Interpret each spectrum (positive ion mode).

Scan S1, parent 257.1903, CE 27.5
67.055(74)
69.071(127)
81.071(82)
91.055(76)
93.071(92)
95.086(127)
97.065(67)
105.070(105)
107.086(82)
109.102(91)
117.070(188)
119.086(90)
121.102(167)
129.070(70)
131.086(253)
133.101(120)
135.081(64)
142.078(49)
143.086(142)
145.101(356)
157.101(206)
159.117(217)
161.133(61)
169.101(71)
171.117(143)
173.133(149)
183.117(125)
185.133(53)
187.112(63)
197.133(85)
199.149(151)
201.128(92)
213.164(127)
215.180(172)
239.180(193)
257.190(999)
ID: Ion formula C18H25O+; adduct and structure open. Confidence 1.00.
Annotated peaks: 257.190: precursor | 239.180: C18H23+ (H2O lost) | 215.180: C16H23+ (C2H2O lost) | 213.164: C16H21+ (C2H4O lost) | 201.128: C14H17O+ (C4H8 lost) | 199.149: C15H19+ (C3H6O lost) | 197.133: C15H17+ (C3H8O lost) | 187.112: C13H15O+ (C5H10 lost) | 185.133: C14H17+ (C4H8O lost) | 183.117: C14H15+ (C4H10O lost) | 173.133: C13H17+ (C5H8O lost) | 171.117: C13H15+ (C5H10O lost) | 169.101: C13H13+ (C5H12O lost) | 161.133: C12H17+ (C6H8O lost) | 159.117: C12H15+ (C6H10O lost) | 157.101: C12H13+ | 145.101: C11H13+ | 143.086: C11H11+ | 142.078: C11H10+• | 135.081: C9H11O+ | 133.101: C10H13+ | 131.086: C10H11+ | 129.070: C10H9+ | 121.102: C9H13+ | 119.086: C9H11+ | 117.070: C9H9+ | 109.102: C8H13+ | 107.086: C8H11+ | 105.070: C8H9+ | 97.065: C6H9O+ | 95.086: C7H11+ | 93.071: C7H9+ | 91.055: C7H7+ | 81.071: C6H9+ | 69.071: C5H9+ | 67.055: C5H7+

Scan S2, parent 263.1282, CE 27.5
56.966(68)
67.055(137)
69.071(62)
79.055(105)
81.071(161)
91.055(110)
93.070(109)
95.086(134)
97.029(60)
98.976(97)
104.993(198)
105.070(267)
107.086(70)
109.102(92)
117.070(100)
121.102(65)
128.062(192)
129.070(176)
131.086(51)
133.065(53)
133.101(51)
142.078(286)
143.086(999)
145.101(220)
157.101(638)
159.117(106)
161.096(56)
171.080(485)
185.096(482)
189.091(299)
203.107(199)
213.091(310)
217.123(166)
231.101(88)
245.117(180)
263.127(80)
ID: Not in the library, but it fragments like Atractylenolide I (C=C1CCCC2(C)C=C3OC(=O)C(C)=C3CC12) offset by +31.9898 = +O2. Likely C15H18O4, observed as [M+H]+. The link is tentative.
Annotated peaks: 263.127: precursor | 245.117: C15H17O3+ (H2O lost) | 217.123: C14H17O2+ (CH2O2 lost) | 203.107: C13H15O2+ (C2H4O2 lost) | 189.091: C12H13O2+ (C3H6O2 lost) | 185.096: C13H13O+ (C2H6O3 lost) | 159.117: C12H15+ | 157.101: C12H13+ | 145.101: C11H13+ | 143.086: C11H11+ | 142.078: C11H10+• | 133.101: C10H13+ | 131.086: C10H11+ | 129.070: C10H9+ | 128.062: C10H8+• | 117.070: C9H9+ | 107.086: C8H11+ | 105.070: C8H9+ | 95.086: C7H11+ | 93.070: C7H9+ | 91.055: C7H7+ | 81.071: C6H9+ | 79.055: C6H7+ | 67.055: C5H7+

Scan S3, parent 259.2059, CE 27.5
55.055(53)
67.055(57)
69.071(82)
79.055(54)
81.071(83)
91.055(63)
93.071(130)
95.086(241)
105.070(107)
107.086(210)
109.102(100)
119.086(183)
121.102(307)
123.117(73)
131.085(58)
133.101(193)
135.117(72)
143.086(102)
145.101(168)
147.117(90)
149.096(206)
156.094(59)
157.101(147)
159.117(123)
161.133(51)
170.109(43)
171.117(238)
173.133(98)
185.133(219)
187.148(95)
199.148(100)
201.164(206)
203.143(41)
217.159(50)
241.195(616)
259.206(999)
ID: Ion formula C18H27O+; adduct and structure open. Confidence 1.00.
Annotated peaks: 259.206: precursor | 241.195: C18H25+ (H2O lost) | 217.159: C15H21O+ (C3H6 lost) | 203.143: C14H19O+ (C4H8 lost) | 201.164: C15H21+ (C3H6O lost) | 199.148: C15H19+ (C3H8O lost) | 187.148: C14H19+ (C4H8O lost) | 185.133: C14H17+ (C4H10O lost) | 173.133: C13H17+ (C5H10O lost) | 171.117: C13H15+ (C5H12O lost) | 161.133: C12H17+ (C6H10O lost) | 159.117: C12H15+ | 157.101: C12H13+ | 149.096: C10H13O+ | 147.117: C11H15+ | 145.101: C11H13+ | 143.086: C11H11+ | 135.117: C10H15+ | 133.101: C10H13+ | 131.085: C10H11+ | 123.117: C9H15+ | 121.102: C9H13+ | 119.086: C9H11+ | 109.102: C8H13+ | 107.086: C8H11+ | 105.070: C8H9+ | 95.086: C7H11+ | 93.071: C7H9+ | 91.055: C7H7+ | 81.071: C6H9+ | 79.055: C6H7+ | 69.071: C5H9+ | 67.055: C5H7+ | 55.055: C4H7+

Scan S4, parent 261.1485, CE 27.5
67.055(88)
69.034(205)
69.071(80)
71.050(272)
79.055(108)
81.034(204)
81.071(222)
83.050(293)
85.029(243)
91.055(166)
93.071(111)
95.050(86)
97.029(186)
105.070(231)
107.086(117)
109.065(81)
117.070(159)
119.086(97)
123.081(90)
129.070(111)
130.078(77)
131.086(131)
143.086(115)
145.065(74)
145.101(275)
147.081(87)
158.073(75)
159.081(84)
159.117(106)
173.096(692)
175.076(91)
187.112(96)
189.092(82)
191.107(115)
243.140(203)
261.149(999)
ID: Ion formula C16H21O3+; adduct and structure open. Confidence 1.00.
Annotated peaks: 261.149: precursor | 191.107: C12H15O2+ (C4H6O lost) | 189.092: C12H13O2+ (C4H8O lost) | 187.112: C13H15O+ (C3H6O2 lost) | 175.076: C11H11O2+ (C5H10O lost) | 173.096: C12H13O+ (C4H8O2 lost) | 159.117: C12H15+ | 159.081: C11H11O+ | 158.073: C11H10O+• | 147.081: C10H11O+ | 145.101: C11H13+ | 145.065: C10H9O+ | 143.086: C11H11+ | 131.086: C10H11+ | 130.078: C10H10+• | 129.070: C10H9+ | 123.081: C8H11O+ | 119.086: C9H11+ | 117.070: C9H9+ | 109.065: C7H9O+ | 107.086: C8H11+ | 105.070: C8H9+ | 97.029: C5H5O2+ | 95.050: C6H7O+ | 93.071: C7H9+ | 91.055: C7H7+ | 85.029: C4H5O2+ | 83.050: C5H7O+ | 81.071: C6H9+ | 81.034: C5H5O+ | 79.055: C6H7+ | 71.050: C4H7O+ | 69.071: C5H9+ | 69.034: C4H5O+ | 67.055: C5H7+

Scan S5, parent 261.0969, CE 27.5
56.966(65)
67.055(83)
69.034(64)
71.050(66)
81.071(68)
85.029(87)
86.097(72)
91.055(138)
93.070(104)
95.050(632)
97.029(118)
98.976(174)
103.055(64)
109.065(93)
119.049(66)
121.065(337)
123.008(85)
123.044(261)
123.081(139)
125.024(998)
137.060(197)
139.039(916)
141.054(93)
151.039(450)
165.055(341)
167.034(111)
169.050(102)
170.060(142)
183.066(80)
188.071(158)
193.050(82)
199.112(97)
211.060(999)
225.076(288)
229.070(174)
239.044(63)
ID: Ion formula C11H17O7+; adduct and structure open. Confidence 0.99.
Annotated peaks: 225.076: C11H13O5+ (2 H2O lost) | 211.060: C10H11O5+ (CH6O2 lost) | 193.050: C10H9O4+ (CH8O3 lost) | 183.066: C9H11O4+ (C2H6O3 lost) | 169.050: C8H9O4+ (C3H8O3 lost) | 167.034: C8H7O4+ (C3H10O3 lost) | 165.055: C9H9O3+ (C2H8O4 lost) | 151.039: C8H7O3+ | 141.054: C7H9O3+ | 139.039: C7H7O3+ | 137.060: C8H9O2+ | 125.024: C6H5O3+ | 123.081: C8H11O+ | 123.044: C7H7O2+ | 121.065: C8H9O+ | 119.049: C8H7O+ | 109.065: C7H9O+ | 103.055: C8H7+ | 97.029: C5H5O2+ | 95.050: C6H7O+ | 93.070: C7H9+ | 91.055: C7H7+ | 85.029: C4H5O2+ | 81.071: C6H9+ | 71.050: C4H7O+ | 69.034: C4H5O+ | 67.055: C5H7+

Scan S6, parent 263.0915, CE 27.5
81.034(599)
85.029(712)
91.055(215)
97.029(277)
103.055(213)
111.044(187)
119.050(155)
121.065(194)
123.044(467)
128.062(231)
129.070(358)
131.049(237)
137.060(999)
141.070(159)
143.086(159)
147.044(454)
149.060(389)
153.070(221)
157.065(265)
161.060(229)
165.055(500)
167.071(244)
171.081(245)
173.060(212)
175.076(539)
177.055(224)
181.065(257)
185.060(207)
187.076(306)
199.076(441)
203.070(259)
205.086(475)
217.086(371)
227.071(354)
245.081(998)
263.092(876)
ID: Ion formula C14H15O5+; adduct and structure open. Confidence 1.00.
Annotated peaks: 263.092: precursor | 245.081: C14H13O4+ (H2O lost) | 227.071: C14H11O3+ (2 H2O lost) | 217.086: C13H13O3+ (CH2O2 lost) | 205.086: C12H13O3+ (C2H2O2 lost) | 203.070: C12H11O3+ (C2H4O2 lost) | 199.076: C13H11O2+ (CH2O2 + H2O lost) | 187.076: C12H11O2+ (C2H4O3 lost) | 185.060: C12H9O2+ (C2H6O3 lost) | 181.065: C13H9O+ (CH6O4 lost) | 177.055: C10H9O3+ (C4H6O2 lost) | 175.076: C11H11O2+ (C3H4O3 lost) | 173.060: C11H9O2+ (C3H6O3 lost) | 171.081: C12H11O+ (C2H4O4 lost) | 167.071: C9H11O3+ (C5H4O2 lost) | 165.055: C9H9O3+ (C5H6O2 lost) | 161.060: C10H9O2+ | 157.065: C11H9O+ | 153.070: C12H9+ | 149.060: C9H9O2+ | 147.044: C9H7O2+ | 143.086: C11H11+ | 141.070: C11H9+ | 137.060: C8H9O2+ | 131.049: C9H7O+ | 129.070: C10H9+ | 128.062: C10H8+• | 123.044: C7H7O2+ | 121.065: C8H9O+ | 119.050: C8H7O+ | 111.044: C6H7O2+ | 103.055: C8H7+ | 97.029: C5H5O2+ | 91.055: C7H7+ | 85.029: C4H5O2+ | 81.034: C5H5O+

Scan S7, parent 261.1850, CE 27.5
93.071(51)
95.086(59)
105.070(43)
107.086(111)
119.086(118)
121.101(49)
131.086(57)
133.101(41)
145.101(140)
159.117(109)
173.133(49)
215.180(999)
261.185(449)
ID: Ion formula C17H25O2+; adduct and structure open. Confidence 1.00.
Annotated peaks: 261.185: precursor | 215.180: C16H23+ (CH2O2 lost) | 173.133: C13H17+ (C4H8O2 lost) | 159.117: C12H15+ | 145.101: C11H13+ | 133.101: C10H13+ | 131.086: C10H11+ | 121.101: C9H13+ | 119.086: C9H11+ | 107.086: C8H11+ | 105.070: C8H9+ | 95.086: C7H11+ | 93.071: C7H9+

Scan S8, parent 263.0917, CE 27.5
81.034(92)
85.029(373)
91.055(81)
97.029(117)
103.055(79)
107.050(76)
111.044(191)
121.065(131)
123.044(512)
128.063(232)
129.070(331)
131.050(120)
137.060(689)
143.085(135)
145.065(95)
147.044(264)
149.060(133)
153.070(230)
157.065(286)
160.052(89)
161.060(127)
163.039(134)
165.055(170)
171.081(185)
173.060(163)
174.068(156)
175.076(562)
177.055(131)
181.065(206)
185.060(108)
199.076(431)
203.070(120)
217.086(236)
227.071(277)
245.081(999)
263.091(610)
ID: Ion formula C14H15O5+; adduct and structure open. Confidence 1.00.
Annotated peaks: 263.091: precursor | 245.081: C14H13O4+ (H2O lost) | 227.071: C14H11O3+ (2 H2O lost) | 217.086: C13H13O3+ (CH2O2 lost) | 203.070: C12H11O3+ (C2H4O2 lost) | 199.076: C13H11O2+ (CH2O2 + H2O lost) | 185.060: C12H9O2+ (C2H6O3 lost) | 181.065: C13H9O+ (CH6O4 lost) | 177.055: C10H9O3+ (C4H6O2 lost) | 175.076: C11H11O2+ (C3H4O3 lost) | 174.068: C11H10O2+• | 173.060: C11H9O2+ (C3H6O3 lost) | 171.081: C12H11O+ (C2H4O4 lost) | 165.055: C9H9O3+ (C5H6O2 lost) | 163.039: C9H7O3+ | 161.060: C10H9O2+ | 157.065: C11H9O+ | 153.070: C12H9+ | 149.060: C9H9O2+ | 147.044: C9H7O2+ | 145.065: C10H9O+ | 143.085: C11H11+ | 137.060: C8H9O2+ | 131.050: C9H7O+ | 129.070: C10H9+ | 128.063: C10H8+• | 123.044: C7H7O2+ | 121.065: C8H9O+ | 111.044: C6H7O2+ | 107.050: C7H7O+ | 103.055: C8H7+ | 97.029: C5H5O2+ | 91.055: C7H7+ | 85.029: C4H5O2+ | 81.034: C5H5O+

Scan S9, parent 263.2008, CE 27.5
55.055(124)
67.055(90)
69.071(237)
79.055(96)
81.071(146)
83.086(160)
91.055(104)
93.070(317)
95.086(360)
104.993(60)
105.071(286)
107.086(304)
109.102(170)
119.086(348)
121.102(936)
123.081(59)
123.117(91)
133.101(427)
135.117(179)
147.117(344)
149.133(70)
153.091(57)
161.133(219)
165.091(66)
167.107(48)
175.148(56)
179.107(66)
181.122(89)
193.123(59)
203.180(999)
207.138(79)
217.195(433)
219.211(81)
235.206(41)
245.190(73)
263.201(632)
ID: Ion formula C17H27O2+; adduct and structure open. Class: Prenol lipids. Confidence 1.00.
Annotated peaks: 263.201: precursor | 245.190: C17H25O+ (H2O lost) | 235.206: C16H27O+ (CO lost) | 219.211: C16H27+ (CO2 lost) | 217.195: C16H25+ (CH2O2 lost) | 207.138: C13H19O2+ (C4H8 lost) | 203.180: C15H23+ (C2H4O2 lost) | 193.123: C12H17O2+ (C5H10 lost) | 181.122: C11H17O2+ (C6H10 lost) | 179.107: C11H15O2+ (C6H12 lost) | 175.148: C13H19+ (C4H8O2 lost) | 167.107: C10H15O2+ (C7H12 lost) | 165.091: C10H13O2+ (C7H14 lost) | 161.133: C12H17+ | 153.091: C9H13O2+ | 149.133: C11H17+ | 147.117: C11H15+ | 135.117: C10H15+ | 133.101: C10H13+ | 123.117: C9H15+ | 123.081: C8H11O+ | 121.102: C9H13+ | 119.086: C9H11+ | 109.102: C8H13+ | 107.086: C8H11+ | 105.071: C8H9+ | 95.086: C7H11+ | 93.070: C7H9+ | 91.055: C7H7+ | 83.086: C6H11+ | 81.071: C6H9+ | 79.055: C6H7+ | 69.071: C5H9+ | 67.055: C5H7+ | 55.055: C4H7+

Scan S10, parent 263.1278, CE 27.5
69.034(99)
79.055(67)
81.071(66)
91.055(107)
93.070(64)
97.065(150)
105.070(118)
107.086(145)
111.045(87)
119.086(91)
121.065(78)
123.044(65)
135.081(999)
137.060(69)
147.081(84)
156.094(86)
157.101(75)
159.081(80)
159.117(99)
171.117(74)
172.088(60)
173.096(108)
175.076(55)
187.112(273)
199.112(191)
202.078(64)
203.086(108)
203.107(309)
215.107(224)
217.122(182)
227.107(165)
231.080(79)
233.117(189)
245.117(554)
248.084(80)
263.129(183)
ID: Ion formula C15H19O4+; adduct and structure open. Confidence 1.00.
Annotated peaks: 263.129: precursor | 245.117: C15H17O3+ (H2O lost) | 233.117: C14H17O3+ (CH2O lost) | 227.107: C15H15O2+ (2 H2O lost) | 217.122: C14H17O2+ (CH2O2 lost) | 215.107: C14H15O2+ (CH4O2 lost) | 203.107: C13H15O2+ (C2H4O2 lost) | 199.112: C14H15O+ (CH2O2 + H2O lost) | 187.112: C13H15O+ (C2H4O3 lost) | 175.076: C11H11O2+ (C4H8O2 lost) | 173.096: C12H13O+ (C3H6O3 lost) | 171.117: C13H15+ (C2H4O4 lost) | 159.117: C12H15+ | 159.081: C11H11O+ | 157.101: C12H13+ | 147.081: C10H11O+ | 137.060: C8H9O2+ | 135.081: C9H11O+ | 123.044: C7H7O2+ | 121.065: C8H9O+ | 119.086: C9H11+ | 111.045: C6H7O2+ | 107.086: C8H11+ | 105.070: C8H9+ | 97.065: C6H9O+ | 93.070: C7H9+ | 91.055: C7H7+ | 81.071: C6H9+ | 79.055: C6H7+ | 69.034: C4H5O+

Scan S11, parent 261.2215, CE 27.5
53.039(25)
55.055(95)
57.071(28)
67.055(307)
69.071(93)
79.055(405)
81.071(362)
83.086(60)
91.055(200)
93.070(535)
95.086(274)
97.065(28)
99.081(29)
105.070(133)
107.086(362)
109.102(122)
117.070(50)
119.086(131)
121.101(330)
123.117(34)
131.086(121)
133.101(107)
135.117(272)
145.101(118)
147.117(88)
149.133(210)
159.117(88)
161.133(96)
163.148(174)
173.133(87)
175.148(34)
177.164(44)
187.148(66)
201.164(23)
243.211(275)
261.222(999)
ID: Ion formula C18H29O+; adduct and structure open. Confidence 1.00.
Annotated peaks: 261.222: precursor | 243.211: C18H27+ (H2O lost) | 201.164: C15H21+ (C3H8O lost) | 187.148: C14H19+ (C4H10O lost) | 177.164: C13H21+ (C5H8O lost) | 175.148: C13H19+ (C5H10O lost) | 173.133: C13H17+ (C5H12O lost) | 163.148: C12H19+ (C6H10O lost) | 161.133: C12H17+ | 159.117: C12H15+ | 149.133: C11H17+ | 147.117: C11H15+ | 145.101: C11H13+ | 135.117: C10H15+ | 133.101: C10H13+ | 131.086: C10H11+ | 123.117: C9H15+ | 121.101: C9H13+ | 119.086: C9H11+ | 117.070: C9H9+ | 109.102: C8H13+ | 107.086: C8H11+ | 105.070: C8H9+ | 99.081: C6H11O+ | 97.065: C6H9O+ | 95.086: C7H11+ | 93.070: C7H9+ | 91.055: C7H7+ | 83.086: C6H11+ | 81.071: C6H9+ | 79.055: C6H7+ | 69.071: C5H9+ | 67.055: C5H7+ | 57.071: C4H9+ | 55.055: C4H7+ | 53.039: C4H5+

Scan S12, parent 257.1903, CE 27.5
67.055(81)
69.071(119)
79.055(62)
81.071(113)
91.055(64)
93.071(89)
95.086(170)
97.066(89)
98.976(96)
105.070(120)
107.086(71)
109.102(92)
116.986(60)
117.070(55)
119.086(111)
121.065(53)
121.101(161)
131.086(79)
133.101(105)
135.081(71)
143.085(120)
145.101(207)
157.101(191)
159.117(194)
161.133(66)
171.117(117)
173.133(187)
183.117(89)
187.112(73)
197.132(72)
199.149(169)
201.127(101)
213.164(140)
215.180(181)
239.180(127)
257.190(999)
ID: Ion formula C18H25O+; adduct and structure open. Class: Prenol lipids. Confidence 1.00.
Annotated peaks: 257.190: precursor | 239.180: C18H23+ (H2O lost) | 215.180: C16H23+ (C2H2O lost) | 213.164: C16H21+ (C2H4O lost) | 201.127: C14H17O+ (C4H8 lost) | 199.149: C15H19+ (C3H6O lost) | 197.132: C15H17+ (C3H8O lost) | 187.112: C13H15O+ (C5H10 lost) | 183.117: C14H15+ (C4H10O lost) | 173.133: C13H17+ (C5H8O lost) | 171.117: C13H15+ (C5H10O lost) | 161.133: C12H17+ (C6H8O lost) | 159.117: C12H15+ (C6H10O lost) | 157.101: C12H13+ | 145.101: C11H13+ | 143.085: C11H11+ | 135.081: C9H11O+ | 133.101: C10H13+ | 131.086: C10H11+ | 121.101: C9H13+ | 121.065: C8H9O+ | 119.086: C9H11+ | 117.070: C9H9+ | 109.102: C8H13+ | 107.086: C8H11+ | 105.070: C8H9+ | 97.066: C6H9O+ | 95.086: C7H11+ | 93.071: C7H9+ | 91.055: C7H7+ | 81.071: C6H9+ | 79.055: C6H7+ | 69.071: C5H9+ | 67.055: C5H7+

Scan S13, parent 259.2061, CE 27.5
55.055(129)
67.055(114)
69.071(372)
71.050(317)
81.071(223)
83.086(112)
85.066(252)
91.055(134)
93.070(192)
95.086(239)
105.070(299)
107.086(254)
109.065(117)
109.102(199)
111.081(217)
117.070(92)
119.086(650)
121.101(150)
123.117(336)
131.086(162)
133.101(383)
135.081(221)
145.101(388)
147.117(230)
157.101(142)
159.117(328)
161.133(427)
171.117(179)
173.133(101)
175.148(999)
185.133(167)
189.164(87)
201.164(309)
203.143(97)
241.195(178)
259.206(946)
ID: Ion formula C18H27O+; adduct and structure open. Class: Prenol lipids. Confidence 1.00.
Annotated peaks: 259.206: precursor | 241.195: C18H25+ (H2O lost) | 203.143: C14H19O+ (C4H8 lost) | 201.164: C15H21+ (C3H6O lost) | 189.164: C14H21+ (C4H6O lost) | 185.133: C14H17+ (C4H10O lost) | 175.148: C13H19+ (C5H8O lost) | 173.133: C13H17+ (C5H10O lost) | 171.117: C13H15+ (C5H12O lost) | 161.133: C12H17+ (C6H10O lost) | 159.117: C12H15+ | 157.101: C12H13+ | 147.117: C11H15+ | 145.101: C11H13+ | 135.081: C9H11O+ | 133.101: C10H13+ | 131.086: C10H11+ | 123.117: C9H15+ | 121.101: C9H13+ | 119.086: C9H11+ | 117.070: C9H9+ | 111.081: C7H11O+ | 109.102: C8H13+ | 109.065: C7H9O+ | 107.086: C8H11+ | 105.070: C8H9+ | 95.086: C7H11+ | 93.070: C7H9+ | 91.055: C7H7+ | 85.066: C5H9O+ | 83.086: C6H11+ | 81.071: C6H9+ | 71.050: C4H7O+ | 69.071: C5H9+ | 67.055: C5H7+ | 55.055: C4H7+

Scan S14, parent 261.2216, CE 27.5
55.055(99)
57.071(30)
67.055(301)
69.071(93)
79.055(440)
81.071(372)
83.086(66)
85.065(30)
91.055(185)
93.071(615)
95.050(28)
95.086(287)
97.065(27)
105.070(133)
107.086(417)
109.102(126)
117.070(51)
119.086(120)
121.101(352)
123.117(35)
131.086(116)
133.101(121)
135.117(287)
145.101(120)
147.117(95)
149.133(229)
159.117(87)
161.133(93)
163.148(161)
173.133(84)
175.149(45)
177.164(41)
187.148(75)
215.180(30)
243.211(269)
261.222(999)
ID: Ion formula C18H29O+; adduct and structure open. Confidence 1.00.
Annotated peaks: 261.222: precursor | 243.211: C18H27+ (H2O lost) | 215.180: C16H23+ (C2H6O lost) | 187.148: C14H19+ (C4H10O lost) | 177.164: C13H21+ (C5H8O lost) | 175.149: C13H19+ (C5H10O lost) | 173.133: C13H17+ (C5H12O lost) | 163.148: C12H19+ (C6H10O lost) | 161.133: C12H17+ | 159.117: C12H15+ | 149.133: C11H17+ | 147.117: C11H15+ | 145.101: C11H13+ | 135.117: C10H15+ | 133.101: C10H13+ | 131.086: C10H11+ | 123.117: C9H15+ | 121.101: C9H13+ | 119.086: C9H11+ | 117.070: C9H9+ | 109.102: C8H13+ | 107.086: C8H11+ | 105.070: C8H9+ | 97.065: C6H9O+ | 95.086: C7H11+ | 95.050: C6H7O+ | 93.071: C7H9+ | 91.055: C7H7+ | 85.065: C5H9O+ | 83.086: C6H11+ | 81.071: C6H9+ | 79.055: C6H7+ | 69.071: C5H9+ | 67.055: C5H7+ | 57.071: C4H9+ | 55.055: C4H7+

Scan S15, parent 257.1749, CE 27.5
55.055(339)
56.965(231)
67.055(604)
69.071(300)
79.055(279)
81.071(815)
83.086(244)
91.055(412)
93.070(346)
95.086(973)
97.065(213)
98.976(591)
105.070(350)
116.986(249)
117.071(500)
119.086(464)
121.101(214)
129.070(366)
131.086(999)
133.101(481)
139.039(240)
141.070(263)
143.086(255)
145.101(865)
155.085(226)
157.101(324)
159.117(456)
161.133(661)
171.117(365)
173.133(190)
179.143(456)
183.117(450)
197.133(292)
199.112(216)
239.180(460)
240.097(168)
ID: C14H25O4+; most likely C14H24O4 as [M+H]+. No structure assigned. Confidence 0.92.
Annotated peaks: 179.143: C12H19O+ (C2H6O3 lost) | 173.133: C13H17+ (CH8O4 lost) | 171.117: C13H15+ (CH10O4 lost) | 161.133: C12H17+ (C2H8O4 lost) | 159.117: C12H15+ (C2H10O4 lost) | 157.101: C12H13+ | 155.085: C12H11+ | 145.101: C11H13+ | 143.086: C11H11+ | 141.070: C11H9+ | 139.039: C7H7O3+ | 133.101: C10H13+ | 131.086: C10H11+ | 129.070: C10H9+ | 121.101: C9H13+ | 119.086: C9H11+ | 117.071: C9H9+ | 105.070: C8H9+ | 97.065: C6H9O+ | 95.086: C7H11+ | 93.070: C7H9+ | 91.055: C7H7+ | 83.086: C6H11+ | 81.071: C6H9+ | 79.055: C6H7+ | 69.071: C5H9+ | 67.055: C5H7+ | 55.055: C4H7+

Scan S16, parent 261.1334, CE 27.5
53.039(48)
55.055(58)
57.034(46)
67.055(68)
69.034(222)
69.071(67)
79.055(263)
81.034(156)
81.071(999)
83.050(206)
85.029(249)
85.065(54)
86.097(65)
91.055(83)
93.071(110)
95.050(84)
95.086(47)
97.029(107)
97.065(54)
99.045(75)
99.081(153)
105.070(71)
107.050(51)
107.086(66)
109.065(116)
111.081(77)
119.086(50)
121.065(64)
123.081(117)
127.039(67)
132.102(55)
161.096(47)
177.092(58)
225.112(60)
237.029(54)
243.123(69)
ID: Ion formula C12H21O6+; adduct and structure open. Confidence 1.00.
Annotated peaks: 243.123: C12H19O5+ (H2O lost) | 225.112: C12H17O4+ (2 H2O lost) | 177.092: C11H13O2+ (CH8O4 lost) | 161.096: C11H13O+ | 127.039: C6H7O3+ | 123.081: C8H11O+ | 121.065: C8H9O+ | 119.086: C9H11+ | 111.081: C7H11O+ | 109.065: C7H9O+ | 107.086: C8H11+ | 107.050: C7H7O+ | 105.070: C8H9+ | 99.081: C6H11O+ | 99.045: C5H7O2+ | 97.065: C6H9O+ | 97.029: C5H5O2+ | 95.086: C7H11+ | 95.050: C6H7O+ | 93.071: C7H9+ | 91.055: C7H7+ | 85.065: C5H9O+ | 85.029: C4H5O2+ | 83.050: C5H7O+ | 81.071: C6H9+ | 81.034: C5H5O+ | 79.055: C6H7+ | 69.071: C5H9+ | 69.034: C4H5O+ | 67.055: C5H7+ | 57.034: C3H5O+ | 55.055: C4H7+ | 53.039: C4H5+

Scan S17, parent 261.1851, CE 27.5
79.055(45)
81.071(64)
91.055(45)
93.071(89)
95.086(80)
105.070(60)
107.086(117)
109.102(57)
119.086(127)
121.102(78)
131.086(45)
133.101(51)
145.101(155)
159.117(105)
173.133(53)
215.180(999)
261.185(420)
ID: Ion formula C17H25O2+; adduct and structure open. Confidence 1.00.
Annotated peaks: 261.185: precursor | 215.180: C16H23+ (CH2O2 lost) | 173.133: C13H17+ (C4H8O2 lost) | 159.117: C12H15+ | 145.101: C11H13+ | 133.101: C10H13+ | 131.086: C10H11+ | 121.102: C9H13+ | 119.086: C9H11+ | 109.102: C8H13+ | 107.086: C8H11+ | 105.070: C8H9+ | 95.086: C7H11+ | 93.071: C7H9+ | 91.055: C7H7+ | 81.071: C6H9+ | 79.055: C6H7+

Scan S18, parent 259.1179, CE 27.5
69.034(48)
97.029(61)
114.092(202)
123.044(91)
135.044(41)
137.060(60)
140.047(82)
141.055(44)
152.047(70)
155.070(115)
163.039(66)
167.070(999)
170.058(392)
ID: C12H19O6+; most likely C12H18O6 as [M+H]+. No structure assigned. Confidence 0.96.
Structure candidates for C12H18O6 [M+H]+, most likely first: 3-[4-(hydroxymethyl)-2,6-dimethoxyphenoxy]propane-1,2-diol, COc1cc(CO)cc(OC)c1OCC(O)CO (0.28) | [4-methoxy-3,5-bis(methoxymethoxy)phenyl]methanol, COCOc1cc(CO)cc(OCOC)c1OC (0.04) | COc1cc(CO)cc(OC)c1OC(CO)CO (in silico) (0.03) | something else (0.65)
Annotated peaks: 170.058: C8H10O4+• | 167.070: C9H11O3+ (C3H8O3 lost) | 163.039: C9H7O3+ (C3H12O3 lost) | 155.070: C8H11O3+ | 141.055: C7H9O3+ | 137.060: C8H9O2+ | 135.044: C8H7O2+ | 123.044: C7H7O2+ | 97.029: C5H5O2+ | 69.034: C4H5O+

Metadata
Study organism: Osmanthus fragrans
Acquired on: Q Exactive
Project: Reference metabolome of Osmanthus fragrans, several tissues, redundant spectra removed
